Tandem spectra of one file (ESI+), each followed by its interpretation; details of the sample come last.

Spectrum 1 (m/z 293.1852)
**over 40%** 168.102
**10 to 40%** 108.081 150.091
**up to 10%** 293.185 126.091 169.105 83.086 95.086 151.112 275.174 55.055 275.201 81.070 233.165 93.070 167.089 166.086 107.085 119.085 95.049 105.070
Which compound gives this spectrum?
The ion is C16H25N2O3+. (p = 0.98). RT = 5.1 min.
Fragment ions: 293.185 C16H25N2O3+ precursor; 168.102 C9H14NO2+; 150.091 C9H12NO+; 126.091 C7H12NO+; 108.081 C7H10N+; 95.086 C7H11+; 83.086 C6H11+

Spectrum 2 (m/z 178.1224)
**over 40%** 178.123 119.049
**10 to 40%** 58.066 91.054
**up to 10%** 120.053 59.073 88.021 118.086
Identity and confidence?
The ion is C11H16NO+. Class: Benzene and substituted derivatives. (p = 1.00). RT = 5.2 min.
Structure candidates for C11H16NO [M]+, most likely first: (3-formylphenyl)methyl-trimethylazanium, C[N+](C)(C)Cc1cccc(C=O)c1 (34%); (2-formylphenyl)methyl-trimethylazanium, C[N+](C)(C)Cc1ccccc1C=O (27%); trimethyl(phenacyl)azanium, C[N+](C)(C)CC(=O)c1ccccc1 (16%); (4-formylphenyl)methyl-trimethylazanium, C[N+](C)(C)Cc1ccc(C=O)cc1 (4%); other (19%)
Fragment ions: 178.123 C11H16NO+ precursor; 119.049 C8H7O+ loss of C3H9N; 91.054 C7H7+ loss of C4H9NO; 58.066 C3H8N+

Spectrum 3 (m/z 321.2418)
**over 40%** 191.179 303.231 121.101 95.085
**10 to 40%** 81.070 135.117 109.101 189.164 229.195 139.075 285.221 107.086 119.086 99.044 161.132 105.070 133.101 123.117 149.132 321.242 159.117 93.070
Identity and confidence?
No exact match. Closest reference: Sclareolide, CC1(C)CCCC2(C)C1CCC1(C)OC(=O)CC12 ([M+H]+ 251.2006), shifted by +70.0419 (+C4H6O). Ion C20H33O3+, neutral C20H32O3. The scaffold is a hypothesis. RT = 5.3 min.
Fragment ions: 321.242 C20H33O3+ precursor; 303.231 C20H31O2+ loss of H2O; 285.221 C20H29O+ loss of 2 H2O; 191.179 C14H23+; 189.164 C14H21+; 161.132 C12H17+; 159.117 C12H15+; 149.132 C11H17+; 139.075 C8H11O2+; 135.117 C10H15+; 133.101 C10H13+; 123.117 C9H15+; 121.101 C9H13+; 119.086 C9H11+; 109.101 C8H13+; 107.086 C8H11+; 95.085 C7H11+; 93.070 C7H9+; 81.070 C6H9+

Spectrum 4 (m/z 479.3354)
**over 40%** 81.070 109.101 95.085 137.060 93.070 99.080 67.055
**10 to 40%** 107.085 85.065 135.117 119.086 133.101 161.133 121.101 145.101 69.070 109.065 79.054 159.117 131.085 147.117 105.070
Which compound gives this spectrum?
C28H47O6+; most likely C28H46O6 as [M+H]+. No structure assigned. (p = 0.83). RT = 5.3 min.
Fragment ions: 161.133 C12H17+; 159.117 C12H15+; 147.117 C11H15+; 145.101 C11H13+; 137.060 C8H9O2+; 135.117 C10H15+; 133.101 C10H13+; 131.085 C10H11+; 121.101 C9H13+; 119.086 C9H11+; 109.101 C8H13+; 109.065 C7H9O+; 107.085 C8H11+; 105.070 C8H9+; 99.080 C6H11O+; 95.085 C7H11+; 93.070 C7H9+; 85.065 C5H9O+; 81.070 C6H9+; 79.054 C6H7+; 69.070 C5H9+; 67.055 C5H7+

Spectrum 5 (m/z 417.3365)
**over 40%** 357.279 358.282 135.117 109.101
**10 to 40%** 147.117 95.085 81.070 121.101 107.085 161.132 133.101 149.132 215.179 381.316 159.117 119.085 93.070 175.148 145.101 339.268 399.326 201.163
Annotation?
The ion is C27H45O3+. (p = 0.99). RT = 5.4 min.
Structure candidates for C27H46O4 [M+H-H2O]+, most likely first: CC(C)OC1CC2CC(O)CCC2(C)C2CCC3(C)C(C(C)CCC(=O)O)CCC3C12 (7%); CC(C)OC(=O)CCC(C)C1CCC2C3C(O)CC4CC(O)CCC4(C)C3CCC12C (5%); CC(C)OC1CCC2(C)C(C1)CC(O)C1C2CCC2(C)C(C(C)CCC(=O)O)CCC12 (5%); other (83%)
Fragment ions: 399.326 C27H43O2+ loss of H2O; 381.316 C27H41O+ loss of 2 H2O; 357.279 C24H37O2+ loss of C3H8O; 339.268 C24H35O+ loss of C3H10O2; 215.179 C16H23+; 201.163 C15H21+; 175.148 C13H19+; 161.132 C12H17+; 159.117 C12H15+; 149.132 C11H17+; 147.117 C11H15+; 145.101 C11H13+; 135.117 C10H15+; 133.101 C10H13+; 121.101 C9H13+; 119.085 C9H11+; 109.101 C8H13+; 107.085 C8H11+; 95.085 C7H11+; 93.070 C7H9+; 81.070 C6H9+

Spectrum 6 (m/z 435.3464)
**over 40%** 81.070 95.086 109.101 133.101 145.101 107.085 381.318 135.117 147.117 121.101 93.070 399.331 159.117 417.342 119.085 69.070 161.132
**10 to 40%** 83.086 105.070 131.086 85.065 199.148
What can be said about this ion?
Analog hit: Panaxatriol | CC1(C)CCCC(C)(C2CCC3(C)C2C(O)CC2C4(C)CCC(O)C(C)(C)C4C(O)CC23C)O1 | [M+H]+ | delta -42.0470 | -C3H6. So [M+H]+ of C27H46O4. The formula is firmer than the structure. RT = 5.4 min.
Fragment ions: 199.148 C15H19+; 161.132 C12H17+; 159.117 C12H15+; 147.117 C11H15+; 145.101 C11H13+; 135.117 C10H15+; 133.101 C10H13+; 131.086 C10H11+; 121.101 C9H13+; 119.085 C9H11+; 109.101 C8H13+; 107.085 C8H11+; 105.070 C8H9+; 95.086 C7H11+; 93.070 C7H9+; 85.065 C5H9O+; 83.086 C6H11+; 81.070 C6H9+; 69.070 C5H9+

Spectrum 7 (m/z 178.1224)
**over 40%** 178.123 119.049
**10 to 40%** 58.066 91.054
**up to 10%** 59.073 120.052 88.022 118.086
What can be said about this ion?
The ion is C11H16NO+. (p = 1.00). RT = 5.5 min.
Structure candidates for C11H16NO [M]+, most likely first: (3-formylphenyl)methyl-trimethylazanium, C[N+](C)(C)Cc1cccc(C=O)c1 (34%); (2-formylphenyl)methyl-trimethylazanium, C[N+](C)(C)Cc1ccccc1C=O (27%); trimethyl(phenacyl)azanium, C[N+](C)(C)CC(=O)c1ccccc1 (16%); (4-formylphenyl)methyl-trimethylazanium, C[N+](C)(C)Cc1ccc(C=O)cc1 (4%); other (19%)
Fragment ions: 178.123 C11H16NO+ precursor; 119.049 C8H7O+ loss of C3H9N; 91.054 C7H7+ loss of C4H9NO; 58.066 C3H8N+

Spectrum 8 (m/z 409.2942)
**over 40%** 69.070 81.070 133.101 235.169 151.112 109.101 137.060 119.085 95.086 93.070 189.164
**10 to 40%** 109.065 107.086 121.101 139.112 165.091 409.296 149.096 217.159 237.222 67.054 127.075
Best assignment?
Ion formula probably C24H41O5+. (p = 0.59). RT = 5.6 min.
Fragment ions: 409.296 C24H41O5+ precursor; 237.222 C16H29O+; 235.169 C15H23O2+; 217.159 C15H21O+; 189.164 C14H21+; 165.091 C10H13O2+; 151.112 C10H15O+; 149.096 C10H13O+; 139.112 C9H15O+; 137.060 C8H9O2+; 133.101 C10H13+; 127.075 C7H11O2+; 121.101 C9H13+; 119.085 C9H11+; 109.101 C8H13+; 109.065 C7H9O+; 107.086 C8H11+; 95.086 C7H11+; 93.070 C7H9+; 81.070 C6H9+; 69.070 C5H9+; 67.054 C5H7+

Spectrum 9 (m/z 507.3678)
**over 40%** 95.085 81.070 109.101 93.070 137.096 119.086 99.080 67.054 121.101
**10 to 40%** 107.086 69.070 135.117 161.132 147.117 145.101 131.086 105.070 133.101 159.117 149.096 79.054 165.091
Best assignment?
The ion is C30H51O6+. (p = 1.00). RT = 5.6 min.
Fragment ions: 165.091 C10H13O2+; 161.132 C12H17+; 159.117 C12H15+; 149.096 C10H13O+; 147.117 C11H15+; 145.101 C11H13+; 137.096 C9H13O+; 135.117 C10H15+; 133.101 C10H13+; 131.086 C10H11+; 121.101 C9H13+; 119.086 C9H11+; 109.101 C8H13+; 107.086 C8H11+; 105.070 C8H9+; 99.080 C6H11O+; 95.085 C7H11+; 93.070 C7H9+; 81.070 C6H9+; 79.054 C6H7+; 69.070 C5H9+; 67.054 C5H7+

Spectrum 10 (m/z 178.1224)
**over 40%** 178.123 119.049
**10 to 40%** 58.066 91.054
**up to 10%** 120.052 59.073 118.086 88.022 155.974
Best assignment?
The ion is C11H16NO+. Class: Benzene and substituted derivatives. (p = 1.00). RT = 5.8 min.
Structure candidates for C11H16NO [M]+, most likely first: (3-formylphenyl)methyl-trimethylazanium, C[N+](C)(C)Cc1cccc(C=O)c1 (34%); (2-formylphenyl)methyl-trimethylazanium, C[N+](C)(C)Cc1ccccc1C=O (27%); trimethyl(phenacyl)azanium, C[N+](C)(C)CC(=O)c1ccccc1 (16%); (4-formylphenyl)methyl-trimethylazanium, C[N+](C)(C)Cc1ccc(C=O)cc1 (4%); other (19%)
Fragment ions: 178.123 C11H16NO+ precursor; 119.049 C8H7O+ loss of C3H9N; 91.054 C7H7+ loss of C4H9NO; 58.066 C3H8N+

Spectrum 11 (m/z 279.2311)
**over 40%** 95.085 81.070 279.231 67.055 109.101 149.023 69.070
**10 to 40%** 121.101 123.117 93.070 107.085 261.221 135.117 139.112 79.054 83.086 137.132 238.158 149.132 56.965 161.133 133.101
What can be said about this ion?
The ion is C18H31O2+. Class: Fatty Acyls. (p = 1.00). RT = 5.9 min.
Fragment ions: 279.231 C18H31O2+ precursor; 261.221 C18H29O+ loss of H2O; 161.133 C12H17+; 149.132 C11H17+; 139.112 C9H15O+; 137.132 C10H17+; 135.117 C10H15+; 133.101 C10H13+; 123.117 C9H15+; 121.101 C9H13+; 109.101 C8H13+; 107.085 C8H11+; 95.085 C7H11+; 93.070 C7H9+; 83.086 C6H11+; 81.070 C6H9+; 79.054 C6H7+; 69.070 C5H9+; 67.055 C5H7+

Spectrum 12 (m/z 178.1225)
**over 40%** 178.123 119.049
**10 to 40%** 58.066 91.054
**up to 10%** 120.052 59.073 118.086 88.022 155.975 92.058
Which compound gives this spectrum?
The ion is C11H16NO+. (p = 1.00). RT = 6.0 min.
Structure candidates for C11H16NO [M]+, most likely first: (3-formylphenyl)methyl-trimethylazanium, C[N+](C)(C)Cc1cccc(C=O)c1 (34%); (2-formylphenyl)methyl-trimethylazanium, C[N+](C)(C)Cc1ccccc1C=O (27%); trimethyl(phenacyl)azanium, C[N+](C)(C)CC(=O)c1ccccc1 (16%); (4-formylphenyl)methyl-trimethylazanium, C[N+](C)(C)Cc1ccc(C=O)cc1 (4%); other (19%)
Fragment ions: 178.123 C11H16NO+ precursor; 119.049 C8H7O+ loss of C3H9N; 91.054 C7H7+ loss of C4H9NO; 58.066 C3H8N+

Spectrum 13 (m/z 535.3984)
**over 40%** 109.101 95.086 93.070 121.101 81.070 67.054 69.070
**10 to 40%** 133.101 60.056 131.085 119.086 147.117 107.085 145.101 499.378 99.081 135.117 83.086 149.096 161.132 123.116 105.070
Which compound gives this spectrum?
C32H55O6+; most likely C32H54O6 as [M+H]+. No structure assigned. (p = 0.72). RT = 6.1 min.
Structure candidates for C32H54O6 [M+H]+, most likely first: C=CC=CC(C)C1OC(=O)CCC=CC(C)C(O)CC(O)C=CC(C)C(O)C(C)CC(C)CCC(O)C1C (21%); C=CC=CC(C)C(O)C(C)C1CCC(C)CC(C)C(O)C(C)C=CC(O)CC(O)C(C)C=CCCC(=O)O1 (3%); other (76%)
Fragment ions: 499.378 C32H51O4+ loss of 2 H2O; 161.132 C12H17+; 149.096 C10H13O+; 147.117 C11H15+; 145.101 C11H13+; 135.117 C10H15+; 133.101 C10H13+; 131.085 C10H11+; 123.116 C9H15+; 121.101 C9H13+; 119.086 C9H11+; 109.101 C8H13+; 107.085 C8H11+; 105.070 C8H9+; 99.081 C6H11O+; 95.086 C7H11+; 93.070 C7H9+; 83.086 C6H11+; 81.070 C6H9+; 69.070 C5H9+; 67.054 C5H7+

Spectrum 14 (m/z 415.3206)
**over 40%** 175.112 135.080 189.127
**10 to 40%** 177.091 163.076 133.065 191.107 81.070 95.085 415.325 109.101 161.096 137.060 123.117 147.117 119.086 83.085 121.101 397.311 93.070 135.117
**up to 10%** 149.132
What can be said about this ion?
The ion is C27H43O3+. (p = 1.00). RT = 6.1 min.
Fragment ions: 415.325 C27H43O3+ precursor; 397.311 C27H41O2+ loss of H2O; 191.107 C12H15O2+; 189.127 C13H17O+; 177.091 C11H13O2+; 175.112 C12H15O+; 163.076 C10H11O2+; 161.096 C11H13O+; 149.132 C11H17+; 147.117 C11H15+; 137.060 C8H9O2+; 135.117 C10H15+; 135.080 C9H11O+; 133.065 C9H9O+; 123.117 C9H15+; 121.101 C9H13+; 119.086 C9H11+; 109.101 C8H13+; 95.085 C7H11+; 93.070 C7H9+; 83.085 C6H11+; 81.070 C6H9+

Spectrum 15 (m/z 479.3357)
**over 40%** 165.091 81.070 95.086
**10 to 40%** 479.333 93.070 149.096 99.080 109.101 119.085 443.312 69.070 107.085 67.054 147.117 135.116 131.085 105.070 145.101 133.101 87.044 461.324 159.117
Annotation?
C28H47O6+; most likely C28H46O6 as [M+H]+. No structure assigned. (p = 0.80). RT = 6.1 min.
Fragment ions: 479.333 C28H47O6+ precursor; 461.324 C28H45O5+ loss of H2O; 165.091 C10H13O2+; 159.117 C12H15+; 149.096 C10H13O+; 147.117 C11H15+; 145.101 C11H13+; 135.116 C10H15+; 133.101 C10H13+; 131.085 C10H11+; 119.085 C9H11+; 109.101 C8H13+; 107.085 C8H11+; 105.070 C8H9+; 99.080 C6H11O+; 95.086 C7H11+; 93.070 C7H9+; 87.044 C4H7O2+; 81.070 C6H9+; 69.070 C5H9+; 67.054 C5H7+

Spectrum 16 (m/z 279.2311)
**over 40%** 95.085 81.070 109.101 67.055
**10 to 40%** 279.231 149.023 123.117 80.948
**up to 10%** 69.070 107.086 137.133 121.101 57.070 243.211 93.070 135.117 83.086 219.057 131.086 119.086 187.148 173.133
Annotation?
The ion is C18H31O2+. (p = 1.00). RT = 6.1 min.
Fragment ions: 279.231 C18H31O2+ precursor; 243.211 C18H27+ loss of 2 H2O; 137.133 C10H17+; 135.117 C10H15+; 131.086 C10H11+; 123.117 C9H15+; 121.101 C9H13+; 119.086 C9H11+; 109.101 C8H13+; 107.086 C8H11+; 95.085 C7H11+; 93.070 C7H9+; 83.086 C6H11+; 81.070 C6H9+; 69.070 C5H9+; 67.055 C5H7+; 57.070 C4H9+

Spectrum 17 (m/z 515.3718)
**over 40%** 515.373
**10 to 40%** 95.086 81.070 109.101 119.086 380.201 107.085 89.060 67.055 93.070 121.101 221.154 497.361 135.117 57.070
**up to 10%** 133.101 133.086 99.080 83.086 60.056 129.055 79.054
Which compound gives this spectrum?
The ion is C32H51O5+. (p = 0.93). RT = 6.2 min.
Fragment ions: 515.373 C32H51O5+ precursor; 497.361 C32H49O4+ loss of H2O; 221.154 C14H21O2+; 135.117 C10H15+; 133.101 C10H13+; 129.055 C6H9O3+; 121.101 C9H13+; 119.086 C9H11+; 109.101 C8H13+; 107.085 C8H11+; 99.080 C6H11O+; 95.086 C7H11+; 93.070 C7H9+; 83.086 C6H11+; 81.070 C6H9+; 79.054 C6H7+; 67.055 C5H7+; 57.070 C4H9+

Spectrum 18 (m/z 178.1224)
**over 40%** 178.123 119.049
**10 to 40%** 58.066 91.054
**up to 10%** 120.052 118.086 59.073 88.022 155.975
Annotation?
The ion is C11H16NO+. (p = 1.00). RT = 6.3 min.
Structure candidates for C11H16NO [M]+, most likely first: (3-formylphenyl)methyl-trimethylazanium, C[N+](C)(C)Cc1cccc(C=O)c1 (34%); (2-formylphenyl)methyl-trimethylazanium, C[N+](C)(C)Cc1ccccc1C=O (27%); trimethyl(phenacyl)azanium, C[N+](C)(C)CC(=O)c1ccccc1 (16%); (4-formylphenyl)methyl-trimethylazanium, C[N+](C)(C)Cc1ccc(C=O)cc1 (4%); other (19%)
Fragment ions: 178.123 C11H16NO+ precursor; 119.049 C8H7O+ loss of C3H9N; 91.054 C7H7+ loss of C4H9NO; 58.066 C3H8N+

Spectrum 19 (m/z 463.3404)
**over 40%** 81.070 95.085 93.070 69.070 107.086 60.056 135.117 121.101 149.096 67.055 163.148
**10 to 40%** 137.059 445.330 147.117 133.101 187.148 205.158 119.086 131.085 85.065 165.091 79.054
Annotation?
The ion is C28H47O5+. (p = 0.95). RT = 6.4 min.
Fragment ions: 445.330 C28H45O4+ loss of H2O; 205.158 C14H21O+; 187.148 C14H19+; 165.091 C10H13O2+; 163.148 C12H19+; 149.096 C10H13O+; 147.117 C11H15+; 137.059 C8H9O2+; 135.117 C10H15+; 133.101 C10H13+; 131.085 C10H11+; 121.101 C9H13+; 119.086 C9H11+; 107.086 C8H11+; 95.085 C7H11+; 93.070 C7H9+; 85.065 C5H9O+; 81.070 C6H9+; 79.054 C6H7+; 69.070 C5H9+; 67.055 C5H7+

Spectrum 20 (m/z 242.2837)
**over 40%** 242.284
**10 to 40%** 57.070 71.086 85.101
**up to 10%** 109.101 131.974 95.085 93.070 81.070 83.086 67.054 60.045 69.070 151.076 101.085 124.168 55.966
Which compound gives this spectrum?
The ion is C16H36N+. (p = 1.00). RT = 6.5 min.
Fragment ions: 242.284 C16H36N+ precursor; 85.101 C6H13+; 83.086 C6H11+; 71.086 C5H11+; 69.070 C5H9+; 57.070 C4H9+

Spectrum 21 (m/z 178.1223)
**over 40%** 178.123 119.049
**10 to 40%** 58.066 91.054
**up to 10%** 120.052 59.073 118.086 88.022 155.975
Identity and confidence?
The ion is C11H16NO+. (p = 1.00). RT = 6.6 min.
Structure candidates for C11H16NO [M]+, most likely first: (3-formylphenyl)methyl-trimethylazanium, C[N+](C)(C)Cc1cccc(C=O)c1 (34%); (2-formylphenyl)methyl-trimethylazanium, C[N+](C)(C)Cc1ccccc1C=O (27%); trimethyl(phenacyl)azanium, C[N+](C)(C)CC(=O)c1ccccc1 (16%); (4-formylphenyl)methyl-trimethylazanium, C[N+](C)(C)Cc1ccc(C=O)cc1 (4%); other (19%)
Fragment ions: 178.123 C11H16NO+ precursor; 119.049 C8H7O+ loss of C3H9N; 91.054 C7H7+ loss of C4H9NO; 58.066 C3H8N+

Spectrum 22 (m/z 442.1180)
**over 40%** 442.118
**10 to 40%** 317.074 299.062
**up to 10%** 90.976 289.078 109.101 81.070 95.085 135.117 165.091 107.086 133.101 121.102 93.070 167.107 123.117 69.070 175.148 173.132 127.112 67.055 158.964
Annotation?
[M+Na]+ of C20H19F2N3O5: Dolutegravir, CC1CCOC2Cn3cc(C(=O)NCc4ccc(F)cc4F)c(=O)c(O)c3C(=O)N12, or an isomer much like it. (p = 0.98). RT = 6.6 min.
Structure candidates for C20H19F2N3O5 [M+Na]+, most likely first: Dolutegravir, CC1CCOC2Cn3cc(C(=O)NCc4ccc(F)cc4F)c(=O)c(O)c3C(=O)N12 (35%); CC1CCOC2Cn3cc(C(=O)NCc4c(F)cccc4F)c(=O)c(O)c3C(=O)N12 (5%); CC(CCO)n1ccn2cc(C(=O)NCc3ccc(F)cc3F)c(=O)c(O)c2c1=O (4%); other (56%)
Fragment ions: 442.118 C20H19F2N3NaO5+ precursor; 173.132 C13H17+; 167.107 C10H15O2+; 165.091 C10H13O2+; 135.117 C10H15+; 133.101 C10H13+; 127.112 C8H15O+; 123.117 C9H15+; 109.101 C8H13+; 107.086 C8H11+; 95.085 C7H11+; 93.070 C7H9+; 81.070 C6H9+; 69.070 C5H9+; 67.055 C5H7+

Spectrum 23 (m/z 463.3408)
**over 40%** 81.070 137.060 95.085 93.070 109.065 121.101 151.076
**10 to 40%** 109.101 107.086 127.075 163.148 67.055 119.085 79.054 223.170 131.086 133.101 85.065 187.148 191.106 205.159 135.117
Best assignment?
The ion is C28H47O5+. (p = 0.95). RT = 6.7 min.
Fragment ions: 223.170 C14H23O2+; 205.159 C14H21O+; 191.106 C12H15O2+; 187.148 C14H19+; 163.148 C12H19+; 151.076 C9H11O2+; 137.060 C8H9O2+; 135.117 C10H15+; 133.101 C10H13+; 131.086 C10H11+; 127.075 C7H11O2+; 121.101 C9H13+; 119.085 C9H11+; 109.101 C8H13+; 109.065 C7H9O+; 107.086 C8H11+; 95.085 C7H11+; 93.070 C7H9+; 85.065 C5H9O+; 81.070 C6H9+; 79.054 C6H7+; 67.055 C5H7+

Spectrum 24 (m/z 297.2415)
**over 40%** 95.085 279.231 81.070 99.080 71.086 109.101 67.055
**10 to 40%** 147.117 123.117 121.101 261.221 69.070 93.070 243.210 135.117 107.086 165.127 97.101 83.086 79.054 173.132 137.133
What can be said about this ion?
The ion is C18H33O3+. (p = 1.00). RT = 6.7 min.
Fragment ions: 279.231 C18H31O2+ loss of H2O; 261.221 C18H29O+ loss of 2 H2O; 243.210 C18H27+ loss of 3 H2O; 165.127 C11H17O+; 147.117 C11H15+; 137.133 C10H17+; 135.117 C10H15+; 123.117 C9H15+; 121.101 C9H13+; 109.101 C8H13+; 107.086 C8H11+; 99.080 C6H11O+; 97.101 C7H13+; 95.085 C7H11+; 93.070 C7H9+; 83.086 C6H11+; 81.070 C6H9+; 79.054 C6H7+; 71.086 C5H11+; 69.070 C5H9+; 67.055 C5H7+

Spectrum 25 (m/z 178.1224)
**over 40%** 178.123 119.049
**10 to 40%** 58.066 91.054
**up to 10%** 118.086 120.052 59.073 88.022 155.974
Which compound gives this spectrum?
The ion is C11H16NO+. (p = 1.00). RT = 6.8 min.
Structure candidates for C11H16NO [M]+, most likely first: (3-formylphenyl)methyl-trimethylazanium, C[N+](C)(C)Cc1cccc(C=O)c1 (34%); (2-formylphenyl)methyl-trimethylazanium, C[N+](C)(C)Cc1ccccc1C=O (27%); trimethyl(phenacyl)azanium, C[N+](C)(C)CC(=O)c1ccccc1 (16%); (4-formylphenyl)methyl-trimethylazanium, C[N+](C)(C)Cc1ccc(C=O)cc1 (4%); other (19%)
Fragment ions: 178.123 C11H16NO+ precursor; 119.049 C8H7O+ loss of C3H9N; 91.054 C7H7+ loss of C4H9NO; 58.066 C3H8N+

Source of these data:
Species: Homo sapiens
Acquired on: Q Exactive
Study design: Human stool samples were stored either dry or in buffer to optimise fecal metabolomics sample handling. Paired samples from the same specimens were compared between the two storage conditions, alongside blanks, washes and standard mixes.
Treatment: stored dry (no buffer)
Method: C18 RP UHPLC positive, Q Exactive
Material: stool
Title: Neurogerm Core buffer-stored samples.
MassIVE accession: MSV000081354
